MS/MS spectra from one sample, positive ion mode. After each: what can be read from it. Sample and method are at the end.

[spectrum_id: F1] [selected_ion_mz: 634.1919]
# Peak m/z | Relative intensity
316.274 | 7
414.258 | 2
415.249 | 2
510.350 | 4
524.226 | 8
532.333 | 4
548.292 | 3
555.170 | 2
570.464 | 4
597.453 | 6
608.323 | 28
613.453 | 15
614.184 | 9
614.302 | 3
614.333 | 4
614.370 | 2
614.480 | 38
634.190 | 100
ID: No annotation. RT 2.0 min.

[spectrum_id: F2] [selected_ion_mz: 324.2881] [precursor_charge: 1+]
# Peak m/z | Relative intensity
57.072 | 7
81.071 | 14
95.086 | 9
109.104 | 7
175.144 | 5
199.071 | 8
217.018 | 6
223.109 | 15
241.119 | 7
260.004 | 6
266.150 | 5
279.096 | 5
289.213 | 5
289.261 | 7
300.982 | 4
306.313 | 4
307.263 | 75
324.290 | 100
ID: The ion is C20H38NO2+. RT 1.4 min.
Peak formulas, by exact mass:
- 81.071 C6H9+
- 95.086 C7H11+
- 307.263 C20H35O2+ (NH3 lost)
- 324.290 C20H38NO2+ precursor

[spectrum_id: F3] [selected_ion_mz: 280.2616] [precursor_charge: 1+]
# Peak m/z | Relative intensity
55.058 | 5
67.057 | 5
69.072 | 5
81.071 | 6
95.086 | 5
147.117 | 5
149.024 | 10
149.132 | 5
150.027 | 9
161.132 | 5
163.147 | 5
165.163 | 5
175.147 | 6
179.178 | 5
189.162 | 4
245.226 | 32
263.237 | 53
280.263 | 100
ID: The ion is C18H34NO+. RT 2.1 min.
Peak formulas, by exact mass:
- 95.086 C7H11+
- 147.117 C11H15+
- 149.132 C11H17+
- 163.147 C12H19+
- 165.163 C12H21+
- 179.178 C13H23+
- 245.226 C18H29+ (H2O + NH3 lost)
- 263.237 C18H31O+ (NH3 lost)
- 280.263 C18H34NO+ precursor

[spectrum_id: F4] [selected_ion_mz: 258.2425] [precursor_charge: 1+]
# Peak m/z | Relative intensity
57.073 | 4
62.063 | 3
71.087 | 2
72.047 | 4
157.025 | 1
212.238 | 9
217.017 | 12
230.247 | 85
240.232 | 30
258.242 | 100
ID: Likely formula C15H31NO2 ([M+H]+, ion C15H32NO2+). RT 1.3 min.
Peak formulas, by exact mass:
- 212.238 C14H30N+ (CH2O2 lost)
- 230.247 C14H32NO+ (CO lost)
- 240.232 C15H30NO+ (H2O lost)
- 258.242 C15H32NO2+ precursor

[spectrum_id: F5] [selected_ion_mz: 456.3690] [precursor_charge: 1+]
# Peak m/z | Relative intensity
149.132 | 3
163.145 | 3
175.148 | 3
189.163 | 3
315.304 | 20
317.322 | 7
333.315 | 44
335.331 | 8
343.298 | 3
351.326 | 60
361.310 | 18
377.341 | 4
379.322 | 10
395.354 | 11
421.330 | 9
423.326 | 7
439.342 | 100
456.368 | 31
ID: Likely formula C26H46O5 ([M+NH4]+, ion C26H50NO5+). RT 4.0 min.
Peak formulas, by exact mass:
- 315.304 C23H39+
- 317.322 C23H41+
- 333.315 C23H41O+
- 335.331 C23H43O+
- 351.326 C23H43O2+
- 361.310 C24H41O2+ (C2H9NO3 lost)
- 379.322 C24H43O3+ (C2H7NO2 lost)
- 421.330 C26H45O4+ (H2O + NH3 lost)
- 439.342 C26H47O5+ (NH3 lost)
- 456.368 C26H50NO5+ precursor
Ranked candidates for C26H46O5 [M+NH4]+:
- CCCCCCCCCCCCCCCCCC=C1CC(CO)(COC(C)=O)OC1=O, p=46%
- none of these, p=54%

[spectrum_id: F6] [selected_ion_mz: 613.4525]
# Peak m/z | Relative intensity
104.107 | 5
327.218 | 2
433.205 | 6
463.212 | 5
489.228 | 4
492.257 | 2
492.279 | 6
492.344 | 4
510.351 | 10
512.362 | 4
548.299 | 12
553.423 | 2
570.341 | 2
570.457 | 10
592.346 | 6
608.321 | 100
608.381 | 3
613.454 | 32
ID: Unassigned. RT 2.0 min.

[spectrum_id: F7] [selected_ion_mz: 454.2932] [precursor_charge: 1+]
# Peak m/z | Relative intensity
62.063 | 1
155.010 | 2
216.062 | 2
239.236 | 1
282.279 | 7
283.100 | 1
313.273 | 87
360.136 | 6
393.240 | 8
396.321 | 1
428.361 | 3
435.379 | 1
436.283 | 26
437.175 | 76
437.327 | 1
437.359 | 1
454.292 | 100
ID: lysophosphatidylethanolamine; LPE 16:0; C21H44NO7P; [M+H]+. The spectrum gives chain length, not branching or attachment site. RT 1.7 min.
Peak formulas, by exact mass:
- 282.279 C18H36NO+
- 313.273 C19H37O3+
- 393.240 C19H38O6P+ (C2H7NO lost)
- 436.283 C21H43NO6P+ (H2O lost)
- 454.292 C21H45NO7P+ precursor

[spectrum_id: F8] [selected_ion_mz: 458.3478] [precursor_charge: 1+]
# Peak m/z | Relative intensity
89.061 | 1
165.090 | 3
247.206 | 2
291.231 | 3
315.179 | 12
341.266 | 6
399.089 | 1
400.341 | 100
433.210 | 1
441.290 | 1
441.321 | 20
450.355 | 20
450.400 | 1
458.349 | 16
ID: The ion is C25H48NO6+. RT 1.5 min.
Peak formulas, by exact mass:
- 315.179 C16H27O6+
- 400.341 C23H46NO4+ (C2H2O2 lost)
- 441.321 C25H45O6+ (NH3 lost)
- 458.349 C25H48NO6+ precursor

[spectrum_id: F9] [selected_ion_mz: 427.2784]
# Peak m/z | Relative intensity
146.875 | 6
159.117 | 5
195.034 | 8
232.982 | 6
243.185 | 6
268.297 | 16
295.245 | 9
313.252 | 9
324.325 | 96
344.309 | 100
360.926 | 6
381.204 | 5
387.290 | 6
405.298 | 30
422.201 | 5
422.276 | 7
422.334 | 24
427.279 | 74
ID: No annotation. RT 2.3 min.

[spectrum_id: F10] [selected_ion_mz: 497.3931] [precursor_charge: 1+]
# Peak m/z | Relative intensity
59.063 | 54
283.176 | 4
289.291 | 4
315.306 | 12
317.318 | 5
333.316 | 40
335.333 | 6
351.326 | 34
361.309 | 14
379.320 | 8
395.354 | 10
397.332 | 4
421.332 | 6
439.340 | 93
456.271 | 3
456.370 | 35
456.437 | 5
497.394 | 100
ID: The ion is C28H53N2O5+. Another ion of the same compound would help confirm this. RT 4.0 min.
Peak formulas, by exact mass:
- 315.306 C23H39+
- 333.316 C23H41O+
- 351.326 C23H43O2+
- 361.309 C24H41O2+
- 379.320 C24H43O3+
- 397.332 C24H45O4+
- 421.332 C26H45O4+ (C2H8N2O lost)
- 439.340 C26H47O5+ (C2H6N2 lost)
- 456.370 C26H50NO5+ (C2H3N lost)
- 497.394 C28H53N2O5+ precursor

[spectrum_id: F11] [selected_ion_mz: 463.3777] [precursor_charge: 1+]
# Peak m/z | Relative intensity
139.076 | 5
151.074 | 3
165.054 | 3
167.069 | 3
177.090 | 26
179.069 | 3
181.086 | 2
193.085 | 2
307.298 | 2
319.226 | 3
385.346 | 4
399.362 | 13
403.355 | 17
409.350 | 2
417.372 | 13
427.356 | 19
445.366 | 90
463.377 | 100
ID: Likely formula C29H50O4 ([M+H]+, ion C29H51O4+). RT 3.4 min.
Peak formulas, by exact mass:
- 139.076 C8H11O2+
- 177.090 C11H13O2+
- 385.346 C27H45O+ (C2H6O3 lost)
- 399.362 C28H47O+ (CH2O2 + H2O lost)
- 403.355 C27H47O2+ (C2H4O2 lost)
- 417.372 C28H49O2+ (CH2O2 lost)
- 427.356 C29H47O2+ (2 H2O lost)
- 445.366 C29H49O3+ (H2O lost)
- 463.377 C29H51O4+ precursor
Ranked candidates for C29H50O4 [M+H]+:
- CC1=C(C)C(=O)C2(CCC(C)(O)CCCC(C)CCCC(C)CCCC(C)C)OC2(C)C1=O, p=12%
- Alpha-Tocospiro A, CC(=O)C1(O)C(C)=C(C)C(=O)C12CCC(C)(CCCC(C)CCCC(C)CCCC(C)C)O2, p=11%
- CC1=C(CCC(C)(O)CCCC(C)CCCC(C)CCCC(C)C)C(=O)C2(C)OC2(C)C1=O, p=11%
- CC(=O)C12OC(C)(CCCC(C)CCCC(C)CCCC(C)C)CCC1(O)C(=O)C(C)=C2C, p=5%
- CC1=C2CCC(C)(CCCC(C)CCCC(C)CCCC(C)C)OC23OC3(C)C(C)(O)C1=O, p=3%
- none of these, p=58%

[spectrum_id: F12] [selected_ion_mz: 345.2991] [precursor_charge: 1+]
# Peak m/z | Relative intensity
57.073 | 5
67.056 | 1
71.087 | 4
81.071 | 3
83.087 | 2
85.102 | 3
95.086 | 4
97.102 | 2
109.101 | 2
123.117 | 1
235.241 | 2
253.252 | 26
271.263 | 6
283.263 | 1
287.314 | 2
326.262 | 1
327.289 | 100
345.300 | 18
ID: The ion is C20H41O4+. Likely class: Glycerolipids. RT 3.2 min.
Peak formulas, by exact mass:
- 95.086 C7H11+
- 253.252 C17H33O+ (C3H8O3 lost)
- 271.263 C17H35O2+ (C3H6O2 lost)
- 327.289 C20H39O3+ (H2O lost)
- 345.300 C20H41O4+ precursor

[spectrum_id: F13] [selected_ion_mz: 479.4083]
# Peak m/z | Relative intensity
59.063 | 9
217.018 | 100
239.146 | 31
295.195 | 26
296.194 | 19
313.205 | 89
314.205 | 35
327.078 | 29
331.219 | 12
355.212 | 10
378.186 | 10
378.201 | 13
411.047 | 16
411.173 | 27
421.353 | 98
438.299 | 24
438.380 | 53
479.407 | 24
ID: Not annotated. RT 2.2 min.

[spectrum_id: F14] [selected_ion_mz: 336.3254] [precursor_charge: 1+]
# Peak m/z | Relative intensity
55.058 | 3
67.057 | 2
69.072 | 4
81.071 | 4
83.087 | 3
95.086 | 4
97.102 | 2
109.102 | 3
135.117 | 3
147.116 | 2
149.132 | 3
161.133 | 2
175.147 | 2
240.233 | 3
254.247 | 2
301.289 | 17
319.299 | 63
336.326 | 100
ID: The ion is C22H42NO+. RT 3.8 min.
Peak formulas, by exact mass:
- 109.102 C8H13+
- 135.117 C10H15+
- 149.132 C11H17+
- 240.233 C15H30NO+ (C7H12 lost)
- 301.289 C22H37+ (H2O + NH3 lost)
- 319.299 C22H39O+ (NH3 lost)
- 336.326 C22H42NO+ precursor

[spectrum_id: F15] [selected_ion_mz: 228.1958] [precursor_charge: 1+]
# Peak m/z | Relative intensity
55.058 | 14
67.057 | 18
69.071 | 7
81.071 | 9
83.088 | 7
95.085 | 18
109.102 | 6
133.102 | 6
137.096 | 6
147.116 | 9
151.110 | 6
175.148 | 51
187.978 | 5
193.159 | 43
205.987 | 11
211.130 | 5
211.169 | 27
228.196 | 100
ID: The ion is C13H26NO2+. Likely class: Fatty Acyls. RT 3.3 min.
Peak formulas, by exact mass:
- 95.085 C7H11+
- 133.102 C10H13+ (C3H13NO2 lost)
- 147.116 C11H15+ (C2H11NO2 lost)
- 175.148 C13H19+ (2 H2O + NH3 lost)
- 193.159 C13H21O+ (H2O + NH3 lost)
- 211.169 C13H23O2+ (NH3 lost)
- 228.196 C13H26NO2+ precursor

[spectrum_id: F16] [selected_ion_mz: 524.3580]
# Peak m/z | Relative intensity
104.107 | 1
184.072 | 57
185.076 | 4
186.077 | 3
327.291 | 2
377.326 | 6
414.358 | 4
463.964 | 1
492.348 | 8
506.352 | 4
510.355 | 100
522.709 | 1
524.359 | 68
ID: No annotation. RT 1.8 min.

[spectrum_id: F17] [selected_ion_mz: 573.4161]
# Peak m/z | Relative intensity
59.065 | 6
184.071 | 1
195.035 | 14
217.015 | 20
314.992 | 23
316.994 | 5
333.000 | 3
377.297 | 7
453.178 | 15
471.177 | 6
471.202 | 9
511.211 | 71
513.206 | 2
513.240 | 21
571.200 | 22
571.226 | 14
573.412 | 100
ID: No annotation. RT 2.3 min.

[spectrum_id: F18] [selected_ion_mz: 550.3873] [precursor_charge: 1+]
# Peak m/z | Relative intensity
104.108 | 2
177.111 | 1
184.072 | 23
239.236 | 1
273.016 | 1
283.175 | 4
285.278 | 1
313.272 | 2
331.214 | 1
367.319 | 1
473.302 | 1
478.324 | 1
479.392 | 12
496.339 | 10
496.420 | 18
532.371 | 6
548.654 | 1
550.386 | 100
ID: Fragments are those of a lysophosphatidylcholine. Mass fits LPC 20:1, C28H56NO7P, as [M+H]+. RT 2.6 min.
Peak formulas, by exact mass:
- 104.108 C5H14NO+
- 184.072 C5H15NO4P+
- 313.272 C19H37O3+
- 496.339 C24H51NO7P+ (C4H6 lost)
- 550.386 C28H57NO7P+ precursor

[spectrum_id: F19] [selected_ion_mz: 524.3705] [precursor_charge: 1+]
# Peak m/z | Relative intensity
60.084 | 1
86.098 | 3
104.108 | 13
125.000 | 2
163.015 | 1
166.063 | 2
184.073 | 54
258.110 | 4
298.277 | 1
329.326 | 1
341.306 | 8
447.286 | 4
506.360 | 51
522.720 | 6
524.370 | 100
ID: [M+H]+ of LPC 18:0, C26H54NO7P (rule-based lipid annotation). RT 2.4 min.
Peak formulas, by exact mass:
- 104.108 C5H14NO+
- 125.000 C2H6O4P+
- 166.063 C5H13NO3P+
- 184.073 C5H15NO4P+
- 258.110 C8H21NO6P+
- 341.306 C21H41O3+
- 447.286 C23H44O6P+ (C3H11NO lost)
- 506.360 C26H53NO6P+ (H2O lost)
- 524.370 C26H55NO7P+ precursor

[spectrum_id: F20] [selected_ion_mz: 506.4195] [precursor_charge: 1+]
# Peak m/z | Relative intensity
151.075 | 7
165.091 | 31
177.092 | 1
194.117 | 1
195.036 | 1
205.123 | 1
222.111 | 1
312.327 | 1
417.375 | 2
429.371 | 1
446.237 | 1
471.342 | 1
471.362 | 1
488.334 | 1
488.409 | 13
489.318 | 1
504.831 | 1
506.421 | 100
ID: Tentative composition C31H56NO4+. RT 3.5 min.
Peak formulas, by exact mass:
- 151.075 C9H11O2+
- 165.091 C10H13O2+
- 205.123 C13H17O2+
- 429.371 C29H49O2+ (C2H7NO2 lost)
- 488.409 C31H54NO3+ (H2O lost)
- 506.421 C31H56NO4+ precursor

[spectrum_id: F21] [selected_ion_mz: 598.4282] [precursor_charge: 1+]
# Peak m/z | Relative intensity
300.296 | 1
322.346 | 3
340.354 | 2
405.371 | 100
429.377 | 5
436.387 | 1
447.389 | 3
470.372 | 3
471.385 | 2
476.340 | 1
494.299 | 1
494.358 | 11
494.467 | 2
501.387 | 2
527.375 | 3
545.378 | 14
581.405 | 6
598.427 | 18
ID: Likely formula C33H56O8 ([M+NH4]+, ion C33H60NO8+). RT 3.9 min.
Peak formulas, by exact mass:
- 405.371 C27H49O2+
- 494.358 C29H50O6+•
- 581.405 C33H57O8+ (NH3 lost)
- 598.427 C33H60NO8+ precursor
Ranked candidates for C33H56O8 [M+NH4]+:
- CCCCCCCCCCCCCCCCCCCCCc1cc(O)cc(OC2OC(C(=O)O)C(O)C(O)C2O)c1 (in silico), p=21%
- none of these, p=79%

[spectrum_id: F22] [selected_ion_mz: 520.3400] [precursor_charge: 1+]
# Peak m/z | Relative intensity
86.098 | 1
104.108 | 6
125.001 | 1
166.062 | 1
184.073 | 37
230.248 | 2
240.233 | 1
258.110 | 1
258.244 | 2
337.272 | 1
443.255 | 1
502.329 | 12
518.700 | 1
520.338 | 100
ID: LPC 18:2, C26H50NO7P, [M+H]+ (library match). Class: lysophosphatidylcholine. RT 1.3 min.
Peak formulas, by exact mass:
- 125.001 C2H6O4P+
- 184.073 C5H15NO4P+
- 258.110 C8H21NO6P+
- 337.272 C21H37O3+
- 443.255 C23H40O6P+ (C3H11NO lost)
- 502.329 C26H49NO6P+ (H2O lost)
- 520.338 C26H51NO7P+ precursor

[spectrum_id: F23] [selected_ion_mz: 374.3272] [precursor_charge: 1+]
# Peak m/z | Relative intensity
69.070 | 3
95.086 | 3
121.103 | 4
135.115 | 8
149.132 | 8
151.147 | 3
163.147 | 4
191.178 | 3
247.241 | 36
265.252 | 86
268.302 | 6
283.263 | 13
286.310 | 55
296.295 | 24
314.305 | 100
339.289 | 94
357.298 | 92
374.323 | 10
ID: The ion is C21H44NO4+. Likely class: Glycerolipids. RT 2.9 min.
Peak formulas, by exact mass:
- 149.132 C11H17+
- 247.241 C18H31+
- 265.252 C18H33O+
- 283.263 C18H35O2+ (C3H9NO2 lost)
- 286.310 C18H40NO+ (C3H4O3 lost)
- 296.295 C19H38NO+ (C2H6O3 lost)
- 314.305 C19H40NO2+ (C2H4O2 lost)
- 339.289 C21H39O3+ (H2O + NH3 lost)
- 357.298 C21H41O4+ (NH3 lost)
- 374.323 C21H44NO4+ precursor

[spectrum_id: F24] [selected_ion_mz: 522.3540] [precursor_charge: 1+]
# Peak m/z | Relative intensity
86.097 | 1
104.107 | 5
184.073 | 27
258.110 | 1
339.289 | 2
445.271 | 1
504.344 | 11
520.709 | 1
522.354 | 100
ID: Level 3: LPC 18:1 | C26H52NO7P | [M+H]+. Double-bond position and branching are not determined. RT 1.8 min.
Peak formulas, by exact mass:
- 104.107 C5H14NO+
- 184.073 C5H15NO4P+
- 339.289 C21H39O3+
- 504.344 C26H51NO6P+ (H2O lost)
- 522.354 C26H53NO7P+ precursor

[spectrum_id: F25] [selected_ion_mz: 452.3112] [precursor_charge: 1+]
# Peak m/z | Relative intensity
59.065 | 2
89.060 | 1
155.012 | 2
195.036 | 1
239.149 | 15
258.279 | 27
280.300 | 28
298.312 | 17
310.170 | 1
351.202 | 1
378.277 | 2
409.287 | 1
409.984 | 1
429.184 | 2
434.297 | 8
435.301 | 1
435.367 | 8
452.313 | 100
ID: [M+H]+ of LPE O-17:1, C22H46NO6P. RT 2.3 min.
Peak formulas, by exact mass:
- 258.279 C16H36NO+
- 280.300 C19H38N+
- 298.312 C19H40NO+
- 378.277 C19H41NO4P+ (C3H6O2 lost)
- 452.313 C22H47NO6P+ precursor

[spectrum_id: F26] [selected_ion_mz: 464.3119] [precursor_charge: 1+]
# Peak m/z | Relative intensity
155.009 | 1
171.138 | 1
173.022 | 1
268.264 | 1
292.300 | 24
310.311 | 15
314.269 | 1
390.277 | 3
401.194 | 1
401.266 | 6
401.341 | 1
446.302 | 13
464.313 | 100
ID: [M+H]+ of LPE O-18:2, C23H46NO6P. RT 2.2 min.
Peak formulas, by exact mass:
- 268.264 C17H34NO+
- 292.300 C20H38N+
- 310.311 C20H40NO+
- 390.277 C20H41NO4P+ (C3H6O2 lost)
- 446.302 C23H45NO5P+ (H2O lost)
- 464.313 C23H47NO6P+ precursor

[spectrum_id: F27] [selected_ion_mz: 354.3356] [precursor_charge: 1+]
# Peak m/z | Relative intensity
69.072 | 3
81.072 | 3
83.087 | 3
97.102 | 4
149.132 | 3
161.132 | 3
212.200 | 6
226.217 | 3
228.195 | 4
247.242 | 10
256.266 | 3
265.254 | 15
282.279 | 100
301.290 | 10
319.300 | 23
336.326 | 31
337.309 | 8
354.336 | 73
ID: The ion is C22H44NO2+. RT 2.7 min.
Peak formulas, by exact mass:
- 97.102 C7H13+
- 212.200 C13H26NO+
- 282.279 C18H36NO+ (C4H8O lost)
- 319.300 C22H39O+ (H2O + NH3 lost)
- 336.326 C22H42NO+ (H2O lost)
- 337.309 C22H41O2+ (NH3 lost)
- 354.336 C22H44NO2+ precursor

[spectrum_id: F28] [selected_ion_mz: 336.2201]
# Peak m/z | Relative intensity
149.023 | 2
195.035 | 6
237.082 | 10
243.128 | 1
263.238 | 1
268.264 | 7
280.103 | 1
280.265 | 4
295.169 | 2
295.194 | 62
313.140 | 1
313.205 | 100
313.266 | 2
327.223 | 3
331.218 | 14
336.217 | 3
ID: Not annotated. RT 2.2 min.

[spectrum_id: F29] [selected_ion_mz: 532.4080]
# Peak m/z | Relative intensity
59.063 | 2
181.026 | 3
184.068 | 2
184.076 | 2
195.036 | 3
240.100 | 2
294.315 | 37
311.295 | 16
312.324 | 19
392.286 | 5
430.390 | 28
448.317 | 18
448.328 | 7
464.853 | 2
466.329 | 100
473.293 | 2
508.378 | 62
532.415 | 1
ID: No annotation. RT 2.8 min.

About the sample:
Sample origin: Rattus norvegicus
Preparation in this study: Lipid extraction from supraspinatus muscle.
Time: 60 days after surgery
Setting: right shoulder
Health: rotator cuff tear
Material: supraspinatus muscle
Dataset: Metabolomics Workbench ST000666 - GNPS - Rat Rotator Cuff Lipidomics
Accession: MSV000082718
